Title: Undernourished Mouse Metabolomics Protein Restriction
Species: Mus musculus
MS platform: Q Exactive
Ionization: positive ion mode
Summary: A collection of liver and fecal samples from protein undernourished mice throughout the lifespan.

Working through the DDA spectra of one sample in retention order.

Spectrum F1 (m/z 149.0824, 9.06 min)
66.0339 (1), 67.0291 (100, C3H3N2+ loss of C4H6N2), 68.0495 (2), 81.0447 (4, C4H5N2+ loss of C3H4N2), 83.0602 (1), 95.0604 (1), 107.0602 (4), 108.0568 (6), 108.0685 (18, C6H8N2+•), 109.0636 (1), 109.0760 (6, C6H9N2+ loss of CN2), 122.0713 (12, C6H8N3+ loss of HCN), 140.0816 (3), 149.0822 (15, C7H9N4+ (precursor))
Result: Ion formula C7H9N4+; adduct and structure open.

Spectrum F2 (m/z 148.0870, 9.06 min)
56.0497 (1), 64.9273 (1), 66.0339 (31, C4H4N+ loss of C4H6N2), 67.0291 (17, C3H3N2+ loss of C5H7N), 80.0364 (1), 80.0493 (6, C5H6N+ loss of C3H4N2), 84.0442 (3), 91.0541 (1), 105.0698 (20), 106.0397 (1), 107.0603 (88, C6H7N2+ loss of C2H3N), 108.0556 (2), 108.0683 (6), 120.0562 (1), 121.0759 (3), 122.0712 (1), 123.9646 (2), 125.0708 (6), 133.0633 (1), 148.0868 (100, C8H10N3+ (precursor))
Result: Ion formula C8H10N3+; adduct and structure open.

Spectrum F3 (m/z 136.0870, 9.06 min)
54.0341 (7, C3H4N+ loss of C4H6N2), 55.0294 (3, C2H3N2+ loss of C5H7N), 55.0419 (2), 56.0496 (2), 59.0605 (1), 67.0290 (2), 68.0495 (18, C4H6N+ loss of C3H4N2), 69.0450 (1), 80.0320 (1), 80.0492 (1), 81.0444 (2), 82.0526 (1), 82.0650 (2), 83.0602 (5, C4H7N2+ loss of C3H3N), 91.0543 (13), 93.0447 (3, C5H5N2+ loss of C2H5N), 94.0398 (3, C4H4N3+ loss of C3H6), 94.0479 (2), 94.0651 (4, C6H8N+ loss of CH2N2), 95.0604 (61, C5H7N2+ loss of C2H3N), 96.0446 (1), 96.0556 (9, C4H6N3+ loss of C3H4), 96.0682 (21), 107.0605 (2), 108.0557 (3, C5H6N3+ loss of C2H4), 109.0506 (1), 109.0761 (46, C6H9N2+ loss of HCN), 110.0712 (3, C5H8N3+ loss of C2H2), 118.0653 (9), 119.0350 (7), 119.0490 (2), 119.0604 (4, C7H7N2+ loss of NH3), 136.0868 (100, C7H10N3+ (precursor))
Result: Ion formula C7H10N3+; adduct and structure open.
